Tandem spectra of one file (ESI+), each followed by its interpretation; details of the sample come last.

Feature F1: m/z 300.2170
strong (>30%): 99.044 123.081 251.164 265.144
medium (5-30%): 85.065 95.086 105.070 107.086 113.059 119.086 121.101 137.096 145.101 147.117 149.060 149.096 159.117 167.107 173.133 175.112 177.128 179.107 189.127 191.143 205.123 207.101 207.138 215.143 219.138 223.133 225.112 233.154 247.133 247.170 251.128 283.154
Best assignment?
Ion C16H30NO4+, likely [M+NH4]+ of C16H26O4; structure open. RT 7.8 min.
Peak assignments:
251.164: C15H23O3+ (CH7NO lost)
247.170: C16H23O2+ (2 H2O + NH3 lost)
233.154: C15H21O2+ (CH9NO2 lost)
223.133: C13H19O3+ (C3H11NO lost)
219.138: C14H19O2+ (C2H11NO2 lost)
215.143: C15H19O+ (CH11NO3 lost)
207.138: C13H19O2+ (C3H11NO2 lost)
205.123: C13H17O2+ (C3H13NO2 lost)
191.143: C13H19O+
189.127: C13H17O+
173.133: C13H17+
167.107: C10H15O2+
159.117: C12H15+
149.096: C10H13O+
149.060: C9H9O2+
147.117: C11H15+
145.101: C11H13+
137.096: C9H13O+
123.081: C8H11O+
121.101: C9H13+
119.086: C9H11+
113.059: C6H9O2+
107.086: C8H11+
105.070: C8H9+
99.044: C5H7O2+
95.086: C7H11+
85.065: C5H9O+

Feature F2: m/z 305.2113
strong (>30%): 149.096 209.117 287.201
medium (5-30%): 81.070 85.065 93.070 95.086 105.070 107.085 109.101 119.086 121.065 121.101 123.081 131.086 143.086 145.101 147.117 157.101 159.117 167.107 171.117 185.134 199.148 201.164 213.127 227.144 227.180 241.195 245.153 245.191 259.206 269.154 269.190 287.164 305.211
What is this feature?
Ion formula C19H29O3+; adduct and structure open. RT 7.9 min.
Peak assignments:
305.211: C19H29O3+ (precursor)
287.201: C19H27O2+ (H2O lost)
269.190: C19H25O+ (2 H2O lost)
259.206: C18H27O+ (CH2O2 lost)
245.191: C17H25O+ (C2H4O2 lost)
245.153: C16H21O2+ (C3H8O lost)
241.195: C18H25+ (CH2O2 + H2O lost)
227.180: C17H23+ (C2H6O3 lost)
227.144: C16H19O+ (C3H10O2 lost)
209.117: C12H17O3+ (C7H12 lost)
201.164: C15H21+
199.148: C15H19+
171.117: C13H15+
167.107: C10H15O2+
159.117: C12H15+
157.101: C12H13+
149.096: C10H13O+
147.117: C11H15+
145.101: C11H13+
143.086: C11H11+
131.086: C10H11+
123.081: C8H11O+
121.101: C9H13+
121.065: C8H9O+
119.086: C9H11+
109.101: C8H13+
107.085: C8H11+
105.070: C8H9+
95.086: C7H11+
93.070: C7H9+
85.065: C5H9O+
81.070: C6H9+

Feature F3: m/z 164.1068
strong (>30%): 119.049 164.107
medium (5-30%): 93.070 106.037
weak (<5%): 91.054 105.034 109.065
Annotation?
Ion formula C10H14NO+; adduct and structure open. Class: Benzene and substituted derivatives. RT 7.9 min.
Peak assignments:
164.107: C10H14NO+ (precursor)
119.049: C8H7O+ (C2H7N lost)
105.034: C7H5O+ (C3H9N lost)
93.070: C7H9+ (C3H5NO lost)

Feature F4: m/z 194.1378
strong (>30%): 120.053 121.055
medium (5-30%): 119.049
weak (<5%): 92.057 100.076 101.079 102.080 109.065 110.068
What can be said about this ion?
Unknown. RT 7.9 min.

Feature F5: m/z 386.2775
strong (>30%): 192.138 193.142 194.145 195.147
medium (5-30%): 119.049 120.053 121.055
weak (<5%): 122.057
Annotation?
Unknown. RT 8.0 min.

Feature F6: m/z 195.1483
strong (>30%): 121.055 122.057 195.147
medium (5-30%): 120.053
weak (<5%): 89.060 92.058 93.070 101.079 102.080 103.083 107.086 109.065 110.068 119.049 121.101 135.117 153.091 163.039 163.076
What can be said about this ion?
Not annotated. RT 8.0 min.

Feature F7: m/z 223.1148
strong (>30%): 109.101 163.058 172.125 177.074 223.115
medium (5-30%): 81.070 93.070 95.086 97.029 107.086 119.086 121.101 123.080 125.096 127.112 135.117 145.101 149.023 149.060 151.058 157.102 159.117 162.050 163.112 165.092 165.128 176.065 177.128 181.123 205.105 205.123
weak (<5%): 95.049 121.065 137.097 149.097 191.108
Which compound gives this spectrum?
Ion formula C13H19OS+; adduct and structure open. RT 8.0 min.
Peak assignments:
223.115: C13H19OS+ (precursor)
205.105: C13H17S+ (H2O lost)
177.128: C12H17O+ (CH2S lost)
177.074: C11H13S+ (C2H6O lost)
176.065: C11H12S+•
172.125: C13H16+•
165.128: C11H17O+ (C2H2S lost)
163.112: C11H15O+ (C2H4S lost)
163.058: C10H11S+ (C3H8O lost)
159.117: C12H15+ (CH4OS lost)
157.102: C12H13+ (CH6OS lost)
151.058: C9H11S+ (C4H8O lost)
149.097: C10H13O+ (C3H6S lost)
145.101: C11H13+ (C2H6OS lost)
137.097: C9H13O+ (C4H6S lost)
135.117: C10H15+ (C3H4OS lost)
127.112: C8H15O+ (C5H4S lost)
125.096: C8H13O+ (C5H6S lost)
123.080: C8H11O+
121.101: C9H13+
121.065: C8H9O+
119.086: C9H11+
109.101: C8H13+
107.086: C8H11+
95.086: C7H11+
95.049: C6H7O+
93.070: C7H9+
81.070: C6H9+

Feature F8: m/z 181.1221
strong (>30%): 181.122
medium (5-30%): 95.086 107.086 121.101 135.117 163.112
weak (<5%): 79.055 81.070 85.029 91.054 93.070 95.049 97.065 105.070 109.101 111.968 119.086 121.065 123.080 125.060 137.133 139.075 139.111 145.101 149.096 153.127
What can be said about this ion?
Putatively Dihydroactinidiolide (C11H16O2, [M+H]+): CC1(C)CCCC2(C)OC(=O)C=C12. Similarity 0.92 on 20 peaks. RT 8.0 min.
Peak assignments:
181.122: C11H17O2+ (precursor)
163.112: C11H15O+ (H2O lost)
153.127: C10H17O+ (CO lost)
145.101: C11H13+ (2 H2O lost)
139.075: C8H11O2+ (C3H6 lost)
137.133: C10H17+ (CO2 lost)
135.117: C10H15+ (CH2O2 lost)
125.060: C7H9O2+ (C4H8 lost)
123.080: C8H11O+ (C3H6O lost)
121.101: C9H13+ (C2H4O2 lost)
121.065: C8H9O+ (C3H8O lost)
119.086: C9H11+ (C2H6O2 lost)
109.101: C8H13+ (C3H4O2 lost)
107.086: C8H11+ (C3H6O2 lost)
105.070: C8H9+ (C3H8O2 lost)
97.065: C6H9O+ (C5H8O lost)
95.086: C7H11+ (C4H6O2 lost)
93.070: C7H9+ (C4H8O2 lost)
91.054: C7H7+ (C4H10O2 lost)
81.070: C6H9+
79.055: C6H7+

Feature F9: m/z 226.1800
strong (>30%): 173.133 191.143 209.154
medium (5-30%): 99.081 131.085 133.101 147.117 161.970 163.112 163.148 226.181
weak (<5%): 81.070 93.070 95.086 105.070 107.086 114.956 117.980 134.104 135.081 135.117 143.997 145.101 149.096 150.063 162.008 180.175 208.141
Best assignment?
Ion formula C13H24NO2+; adduct and structure open. RT 8.0 min.
Peak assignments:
226.181: C13H24NO2+ (precursor)
209.154: C13H21O2+ (NH3 lost)
191.143: C13H19O+ (H2O + NH3 lost)
173.133: C13H17+ (2 H2O + NH3 lost)
163.148: C12H19+ (CH5NO2 lost)
163.112: C11H15O+ (C2H9NO lost)
147.117: C11H15+ (C2H9NO2 lost)
145.101: C11H13+ (C2H11NO2 lost)
133.101: C10H13+ (C3H11NO2 lost)
131.085: C10H11+ (C3H13NO2 lost)
99.081: C6H11O+

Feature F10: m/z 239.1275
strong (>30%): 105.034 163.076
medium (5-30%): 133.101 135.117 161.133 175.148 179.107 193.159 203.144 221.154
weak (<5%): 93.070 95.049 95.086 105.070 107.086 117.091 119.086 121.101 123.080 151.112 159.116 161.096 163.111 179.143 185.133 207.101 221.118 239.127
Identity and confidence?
Ion C13H19O4+, likely [M+H]+ of C13H18O4; structure open. RT 8.1 min.
Peak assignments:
239.127: C13H19O4+ (precursor)
179.107: C11H15O2+ (C2H4O2 lost)
163.076: C10H11O2+ (C3H8O2 lost)
161.133: C12H17+ (CH2O4 lost)
135.117: C10H15+
133.101: C10H13+
119.086: C9H11+
107.086: C8H11+
105.034: C7H5O+

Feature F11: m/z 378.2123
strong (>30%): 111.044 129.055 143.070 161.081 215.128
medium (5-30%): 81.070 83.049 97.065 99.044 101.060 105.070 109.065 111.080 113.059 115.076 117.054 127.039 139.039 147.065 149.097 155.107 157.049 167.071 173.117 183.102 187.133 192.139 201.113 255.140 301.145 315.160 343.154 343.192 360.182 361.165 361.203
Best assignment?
Ion C17H32NO8+, likely [M+NH4]+ of C17H28O8; structure open. RT 8.1 min.
Ranked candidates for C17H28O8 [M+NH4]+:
7% COC(=O)CCCCC(=O)OCCCCOC(=O)CCCCC(=O)O (in silico)
4% O=C(O)CCCCCC(=O)OCCCCOC(=O)CCCCC(=O)O (in silico)
89% none of these
Peak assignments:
215.128: C11H19O4+
201.113: C10H17O4+
192.139: C12H18NO+
187.133: C10H19O3+
183.102: C10H15O3+
173.117: C9H17O3+
167.071: C9H11O3+
161.081: C7H13O4+
157.049: C7H9O4+
155.107: C9H15O2+
149.097: C10H13O+
147.065: C6H11O4+
143.070: C7H11O3+
139.039: C7H7O3+
129.055: C6H9O3+
127.039: C6H7O3+
117.054: C5H9O3+
115.076: C6H11O2+
113.059: C6H9O2+
111.080: C7H11O+
111.044: C6H7O2+
109.065: C7H9O+
105.070: C8H9+
101.060: C5H9O2+
99.044: C5H7O2+
97.065: C6H9O+
83.049: C5H7O+
81.070: C6H9+

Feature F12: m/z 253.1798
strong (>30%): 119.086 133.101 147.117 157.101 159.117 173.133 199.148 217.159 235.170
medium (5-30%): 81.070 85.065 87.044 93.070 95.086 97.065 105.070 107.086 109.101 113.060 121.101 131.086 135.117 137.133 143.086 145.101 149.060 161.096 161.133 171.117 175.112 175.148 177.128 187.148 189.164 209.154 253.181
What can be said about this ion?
Ion formula C15H25O3+; adduct and structure open. RT 8.1 min.
Peak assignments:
253.181: C15H25O3+ (precursor)
235.170: C15H23O2+ (H2O lost)
217.159: C15H21O+ (2 H2O lost)
209.154: C13H21O2+ (C2H4O lost)
199.148: C15H19+ (3 H2O lost)
189.164: C14H21+ (CH2O2 + H2O lost)
187.148: C14H19+ (CH6O3 lost)
177.128: C12H17O+ (C3H8O2 lost)
175.148: C13H19+ (C2H6O3 lost)
175.112: C12H15O+ (C3H10O2 lost)
173.133: C13H17+ (C2H8O3 lost)
171.117: C13H15+ (C2H10O3 lost)
161.133: C12H17+ (C3H8O3 lost)
159.117: C12H15+ (C3H10O3 lost)
157.101: C12H13+ (C3H12O3 lost)
147.117: C11H15+
137.133: C10H17+
135.117: C10H15+
133.101: C10H13+
131.086: C10H11+
121.101: C9H13+
119.086: C9H11+
113.060: C6H9O2+
109.101: C8H13+
107.086: C8H11+
105.070: C8H9+
97.065: C6H9O+
95.086: C7H11+
93.070: C7H9+
87.044: C4H7O2+
85.065: C5H9O+
81.070: C6H9+

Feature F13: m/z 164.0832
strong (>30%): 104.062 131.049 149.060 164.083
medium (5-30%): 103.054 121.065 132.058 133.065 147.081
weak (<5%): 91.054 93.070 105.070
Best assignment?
Formula only (level 4): ion C10H12O2+; adduct uncertain. RT 8.1 min.
Peak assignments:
164.083: C10H12O2+ (precursor)
149.060: C9H9O2+ (CH3 lost)
147.081: C10H11O+ (HO lost)
133.065: C9H9O+ (CH3O lost)
132.058: C9H8O+•
131.049: C9H7O+ (CH5O lost)
121.065: C8H9O+ (C2H3O lost)
104.062: C8H8+•
103.054: C8H7+ (C2H5O2 lost)
93.070: C7H9+ (C3H3O2 lost)

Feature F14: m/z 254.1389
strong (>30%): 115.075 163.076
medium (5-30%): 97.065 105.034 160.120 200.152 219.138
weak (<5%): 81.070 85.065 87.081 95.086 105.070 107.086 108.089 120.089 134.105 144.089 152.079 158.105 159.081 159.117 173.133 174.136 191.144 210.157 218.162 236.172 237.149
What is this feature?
Ion C13H20NO4+, likely [M+NH4]+ of C13H16O4; structure open. RT 8.2 min.
Peak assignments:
163.076: C10H11O2+ (C3H9NO2 lost)
115.075: C6H11O2+
105.034: C7H5O+
97.065: C6H9O+
85.065: C5H9O+

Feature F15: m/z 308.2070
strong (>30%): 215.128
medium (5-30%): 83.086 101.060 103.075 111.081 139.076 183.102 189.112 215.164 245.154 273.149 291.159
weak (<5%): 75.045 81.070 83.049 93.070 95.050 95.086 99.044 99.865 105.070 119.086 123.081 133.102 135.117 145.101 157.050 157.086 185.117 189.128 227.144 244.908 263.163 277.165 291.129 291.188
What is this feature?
Ion C14H30NO6+, likely [M+NH4]+ of C14H26O6; structure open. RT 8.2 min.
Peak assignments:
215.164: C12H23O3+ (C2H7NO3 lost)
215.128: C11H19O4+ (C3H11NO2 lost)
189.112: C9H17O4+
157.086: C8H13O3+
157.050: C7H9O4+
139.076: C8H11O2+
111.081: C7H11O+
103.075: C5H11O2+
101.060: C5H9O2+
95.086: C7H11+
83.086: C6H11+
75.045: C3H7O2+

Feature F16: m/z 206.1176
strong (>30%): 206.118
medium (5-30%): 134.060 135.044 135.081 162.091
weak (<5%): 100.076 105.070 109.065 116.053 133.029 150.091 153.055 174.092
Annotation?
Ion formula C12H16NO2+; adduct and structure open. RT 8.2 min.
Peak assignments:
206.118: C12H16NO2+ (precursor)
174.092: C11H12NO+ (CH4O lost)
162.091: C10H12NO+ (C2H4O lost)
150.091: C9H12NO+ (C3H4O lost)
135.081: C9H11O+ (C3H5NO lost)
135.044: C8H7O2+ (C4H9N lost)
134.060: C8H8NO+ (C4H8O lost)
133.029: C8H5O2+ (C4H11N lost)
109.065: C7H9O+ (C5H7NO lost)
100.076: C5H10NO+

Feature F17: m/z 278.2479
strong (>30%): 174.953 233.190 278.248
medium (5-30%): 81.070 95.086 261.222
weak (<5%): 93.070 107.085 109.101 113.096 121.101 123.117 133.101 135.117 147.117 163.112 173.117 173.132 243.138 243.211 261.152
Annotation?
Ion formula C18H32NO+; adduct and structure open. RT 8.2 min.
Peak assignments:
278.248: C18H32NO+ (precursor)
261.222: C18H29O+ (NH3 lost)
233.190: C16H25O+ (C2H7N lost)
163.112: C11H15O+
95.086: C7H11+
81.070: C6H9+

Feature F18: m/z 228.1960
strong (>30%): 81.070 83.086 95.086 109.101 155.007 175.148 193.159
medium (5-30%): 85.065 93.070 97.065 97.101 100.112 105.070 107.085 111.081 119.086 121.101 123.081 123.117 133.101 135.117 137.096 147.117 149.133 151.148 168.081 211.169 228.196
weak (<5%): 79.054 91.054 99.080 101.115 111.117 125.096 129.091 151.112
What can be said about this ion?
Ion formula C13H26NO2+; adduct and structure open. Class: Fatty Acyls. RT 8.2 min.
Peak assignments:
228.196: C13H26NO2+ (precursor)
211.169: C13H23O2+ (NH3 lost)
193.159: C13H21O+ (H2O + NH3 lost)
175.148: C13H19+ (2 H2O + NH3 lost)
151.148: C11H19+ (C2H7NO2 lost)
149.133: C11H17+ (C2H9NO2 lost)
147.117: C11H15+ (C2H11NO2 lost)
135.117: C10H15+ (C3H11NO2 lost)
133.101: C10H13+ (C3H13NO2 lost)
125.096: C8H13O+
123.117: C9H15+
123.081: C8H11O+
121.101: C9H13+
119.086: C9H11+
111.081: C7H11O+
109.101: C8H13+
107.085: C8H11+
105.070: C8H9+
100.112: C6H14N+
99.080: C6H11O+
97.101: C7H13+
97.065: C6H9O+
95.086: C7H11+
93.070: C7H9+
91.054: C7H7+
85.065: C5H9O+
83.086: C6H11+
81.070: C6H9+
79.054: C6H7+

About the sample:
Source given for the study: environmental samples
Instrument: Q Exactive
Material: reef water dissolved organic matter
Setting: coral reef
Project: Moorea2021 Diel PearlJam Recharge
